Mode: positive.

dict(spectrum_id="S1", precursor_mz=862.7441, charge="1+", mz=np.array([261.221, 545.455, 547.472, 549.487, 565.472, 571.471, 573.484, 575.498, 590.488, 591.491, 599.503, 617.504, 761.585, 780.561, 809.704, 827.714, 845.721, 862.745]), h=np.array([0.04, 0.08, 0.04, 0.20, 0.02, 0.06, 0.08, 0.03, 0.02, 0.02, 0.13, 0.02, 0.02, 0.02, 0.05, 0.77, 0.05, 1.00]), ion=["C18H29O+", "C35H61O4+", "C35H63O4+", "C35H65O4+", "", "", "C37H65O4+", "", "", "", "", "", "", "", "C53H93O5+", "C53H95O6+", "C53H97O7+", "C53H100NO7+ precursor"])
Assignment: Likely formula C53H96O7 ([M+NH4]+, ion C53H100NO7+). RT = 534 s

dict(spectrum_id="S2", precursor_mz=726.6590, charge="1+", mz=np.array([425.359, 439.377, 453.392, 467.411, 481.422, 495.439, 509.456, 523.475, 537.488, 551.498, 565.519, 579.527, 691.655, 726.656]), h=np.array([0.04, 0.09, 0.54, 0.09, 0.07, 0.02, 0.09, 0.02, 0.08, 0.24, 0.06, 0.03, 0.01, 1.00]), ion=["", "C27H51O4+", "C28H53O4+", "C29H55O4+", "", "", "C32H61O4+", "", "C34H65O4+", "", "C36H69O4+", "", "", "C44H88NO6+ precursor"])
Assignment: Ion formula probably C44H88NO6+. RT = 576 s

dict(spectrum_id="S3", precursor_mz=918.7518, charge="1+", mz=np.array([203.179, 263.237, 269.226, 287.237, 293.227, 311.250, 337.275, 339.291, 477.393, 493.387, 571.471, 573.487, 575.499, 597.487, 599.504, 601.518, 603.533, 605.547, 617.514, 619.528, 621.488, 621.543, 623.501, 625.520, 645.486, 647.502, 883.771, 901.751, 918.758]), h=np.array([0.01, 0.01, 0.01, 0.01, 0.01, 0.02, 0.01, 0.01, 0.02, 0.02, 0.01, 0.22, 0.01, 0.09, 0.03, 0.07, 0.12, 0.01, 0.03, 0.16, 0.03, 0.01, 0.04, 0.01, 0.02, 0.04, 0.04, 0.13, 1.00]), ion=["", "", "", "", "", "", "", "C21H39O3+", "C30H53O4+", "C30H53O5+", "", "C37H65O4+", "", "C39H65O4+", "C39H67O4+", "C39H69O4+", "C39H71O4+", "C39H73O4+", "C39H69O5+", "C39H71O5+", "C41H65O4+", "", "C41H67O4+", "", "C43H65O4+", "C43H67O4+", "", "C59H99NO5+•", "C59H100NO6+ precursor"])
Assignment: Composition C59H100NO6+; not identified further. Class: Glycerolipids. RT = 590 s

dict(spectrum_id="S4", precursor_mz=911.7783, charge="1+", mz=np.array([59.063, 577.515, 631.621, 810.603, 826.692, 832.533, 851.641, 893.856, 894.753, 908.895, 911.776]), h=np.array([0.05, 0.01, 0.01, 0.01, 0.14, 0.01, 0.02, 0.01, 0.01, 0.01, 1.00]), ion=["", "C32H69N2O6+", "", "", "C52H92NO6+", "", "", "", "C57H100NO6+", "", "C57H103N2O6+ precursor"])
Assignment: Composition C57H103N2O6+; not identified further. Another ion of the same compound would help confirm this. RT = 603 s

dict(spectrum_id="S5", precursor_mz=1004.9549, charge="1+", mz=np.array([549.486, 577.517, 591.532, 605.547, 703.657, 705.674, 717.675, 731.687, 733.704, 759.719, 1004.954]), h=np.array([0.05, 0.06, 0.01, 0.08, 0.09, 0.17, 0.01, 0.11, 0.02, 0.03, 1.00]), ion=["", "C37H69O4+", "C38H71O4+", "C39H73O4+", "C46H87O4+", "C46H89O4+", "C47H89O4+", "", "C48H93O4+", "C50H95O4+", "C64H126NO6+ precursor"])
Assignment: Lipid: TG 61:1 (C64H122O6, [M+NH4]+). RT = 717 s

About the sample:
Organism or sample type: Homo sapiens
Treatment: peak exercise
Method: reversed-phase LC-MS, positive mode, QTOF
Clinical group: healthy control
Material: plasma
Title: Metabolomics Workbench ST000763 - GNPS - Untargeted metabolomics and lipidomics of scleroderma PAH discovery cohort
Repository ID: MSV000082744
